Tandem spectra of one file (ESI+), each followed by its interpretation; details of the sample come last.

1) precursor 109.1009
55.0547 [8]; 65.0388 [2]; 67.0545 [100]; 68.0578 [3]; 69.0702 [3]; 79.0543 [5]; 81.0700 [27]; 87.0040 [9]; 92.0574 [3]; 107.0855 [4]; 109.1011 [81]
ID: Composition C8H13+; not identified further. RT 6.7 min.
Assigned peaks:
  109.1011 C8H13+ precursor
  81.0700 C6H9+ loss of C2H4
  79.0543 C6H7+ loss of C2H6
  67.0545 C5H7+ loss of C3H6
  55.0547 C4H7+ loss of C4H6

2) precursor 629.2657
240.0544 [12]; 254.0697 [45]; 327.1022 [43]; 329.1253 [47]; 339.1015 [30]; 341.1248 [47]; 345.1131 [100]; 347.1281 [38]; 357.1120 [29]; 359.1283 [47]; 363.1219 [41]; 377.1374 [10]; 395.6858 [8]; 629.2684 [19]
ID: No annotation. RT 6.8 min.

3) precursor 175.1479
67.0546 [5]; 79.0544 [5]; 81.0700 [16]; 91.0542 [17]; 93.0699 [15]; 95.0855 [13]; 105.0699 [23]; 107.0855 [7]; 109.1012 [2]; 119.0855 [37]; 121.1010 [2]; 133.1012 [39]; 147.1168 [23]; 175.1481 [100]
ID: Composition C13H19+; not identified further. RT 7.2 min.
Assigned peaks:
  175.1481 C13H19+ precursor
  147.1168 C11H15+ loss of C2H4
  133.1012 C10H13+ loss of C3H6
  121.1010 C9H13+ loss of C4H6
  119.0855 C9H11+ loss of C4H8
  109.1012 C8H13+ loss of C5H6
  107.0855 C8H11+ loss of C5H8
  105.0699 C8H9+ loss of C5H10
  95.0855 C7H11+ loss of C6H8
  93.0699 C7H9+ loss of C6H10
  91.0542 C7H7+ loss of C6H12
  81.0700 C6H9+ loss of C7H10
  79.0544 C6H7+ loss of C7H12
  67.0546 C5H7+ loss of C8H12

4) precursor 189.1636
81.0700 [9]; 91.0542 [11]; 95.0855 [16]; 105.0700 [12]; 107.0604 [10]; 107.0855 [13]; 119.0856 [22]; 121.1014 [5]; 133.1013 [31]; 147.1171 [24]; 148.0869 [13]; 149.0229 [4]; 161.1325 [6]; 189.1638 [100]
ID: Composition C14H21+; not identified further. RT 7.3 min.
Assigned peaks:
  189.1638 C14H21+ precursor
  161.1325 C12H17+ loss of C2H4
  147.1171 C11H15+ loss of C3H6
  133.1013 C10H13+ loss of C4H8
  121.1014 C9H13+ loss of C5H8
  119.0856 C9H11+ loss of C5H10
  107.0855 C8H11+ loss of C6H10
  105.0700 C8H9+ loss of C6H12
  95.0855 C7H11+ loss of C7H10
  91.0542 C7H7+ loss of C7H14
  81.0700 C6H9+ loss of C8H12

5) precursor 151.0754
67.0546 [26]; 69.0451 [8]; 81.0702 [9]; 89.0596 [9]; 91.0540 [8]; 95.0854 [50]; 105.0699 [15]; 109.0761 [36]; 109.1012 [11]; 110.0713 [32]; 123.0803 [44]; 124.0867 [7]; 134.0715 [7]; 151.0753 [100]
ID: Composition C9H11O2+; not identified further. RT 7.8 min.
Assigned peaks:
  151.0753 C9H11O2+ precursor
  123.0803 C8H11O+ loss of CO
  105.0699 C8H9+ loss of CH2O2
  95.0854 C7H11+ loss of C2O2
  91.0540 C7H7+ loss of C2H4O2
  81.0702 C6H9+ loss of C3H2O2
  67.0546 C5H7+ loss of C4H4O2

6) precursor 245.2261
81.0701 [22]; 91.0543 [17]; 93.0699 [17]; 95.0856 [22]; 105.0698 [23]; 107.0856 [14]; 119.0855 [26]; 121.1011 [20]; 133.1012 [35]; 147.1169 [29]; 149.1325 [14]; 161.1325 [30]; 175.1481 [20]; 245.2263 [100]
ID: Composition C18H29+; not identified further. May be an in-source fragment. RT 7.9 min.
Assigned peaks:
  245.2263 C18H29+ precursor
  175.1481 C13H19+ loss of C5H10
  161.1325 C12H17+ loss of C6H12
  149.1325 C11H17+ loss of C7H12
  147.1169 C11H15+ loss of C7H14
  133.1012 C10H13+ loss of C8H16
  121.1011 C9H13+ loss of C9H16
  119.0855 C9H11+ loss of C9H18
  107.0856 C8H11+ loss of C10H18
  105.0698 C8H9+ loss of C10H20
  95.0856 C7H11+ loss of C11H18
  93.0699 C7H9+ loss of C11H20
  91.0543 C7H7+ loss of C11H22
  81.0701 C6H9+ loss of C12H20

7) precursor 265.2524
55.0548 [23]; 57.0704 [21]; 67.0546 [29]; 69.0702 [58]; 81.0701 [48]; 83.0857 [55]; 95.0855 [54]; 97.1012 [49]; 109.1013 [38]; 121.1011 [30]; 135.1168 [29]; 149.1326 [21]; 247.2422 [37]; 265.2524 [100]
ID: C18H34O2, seen as [M+H-H2O]+: FA 18:1. RT 8.4 min.
Assigned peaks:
  265.2524 C18H33O+ precursor
  247.2422 C18H31+ loss of H2O
  149.1326 C11H17+ loss of C7H16O
  135.1168 C10H15+ loss of C8H18O
  121.1011 C9H13+ loss of C9H20O
  109.1013 C8H13+ loss of C10H20O
  97.1012 C7H13+ loss of C11H20O
  95.0855 C7H11+ loss of C11H22O
  83.0857 C6H11+ loss of C12H22O
  81.0701 C6H9+ loss of C12H24O
  69.0702 C5H9+ loss of C13H24O
  67.0546 C5H7+ loss of C13H26O
  57.0704 C4H9+
  55.0548 C4H7+

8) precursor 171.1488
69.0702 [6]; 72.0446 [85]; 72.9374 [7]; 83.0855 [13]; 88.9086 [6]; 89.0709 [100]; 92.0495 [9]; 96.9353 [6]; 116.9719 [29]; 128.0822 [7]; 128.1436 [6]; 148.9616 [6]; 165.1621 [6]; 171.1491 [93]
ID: Likely formula C9H18N2O ([M+H]+, ion C9H19N2O+). RT 11.8 min.
Possible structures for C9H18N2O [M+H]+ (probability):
  3-Cyclohexyl-1,1-dimethylurea, CN(C)C(=O)NC1CCCCC1: 0.28
  other: 0.72
Assigned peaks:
  171.1491 C9H19N2O+ precursor
  128.1436 C8H18N+ loss of HNCO
  92.0495 C6H6N+ loss of C3H13NO
  89.0709 C3H9N2O+ loss of C6H10
  83.0855 C6H11+ loss of C3H8N2O
  72.0446 C3H6NO+ loss of C6H13N
  69.0702 C5H9+ loss of C4H10N2O

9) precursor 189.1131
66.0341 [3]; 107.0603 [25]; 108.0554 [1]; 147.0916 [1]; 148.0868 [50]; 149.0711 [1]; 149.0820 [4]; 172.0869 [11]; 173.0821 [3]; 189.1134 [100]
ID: Composition C10H13N4+; not identified further. RT 11.8 min.
Assigned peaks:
  189.1134 C10H13N4+ precursor
  173.0821 C9H9N4+ loss of CH4
  172.0869 C10H10N3+ loss of NH3
  149.0820 C7H9N4+ loss of C3H4
  148.0868 C8H10N3+ loss of C2H3N
  107.0603 C6H7N2+ loss of C4H6N2
  66.0341 C4H4N+ loss of C6H9N3

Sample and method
Species: Homo sapiens
MS platform: Q Exactive
Treatment: sleep restriction/sleep loss
Method: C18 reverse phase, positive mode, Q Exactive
Extract: ethanol-water (9:1)
Material: stool
Time: visit 1
Project: ONR Primary - Stool
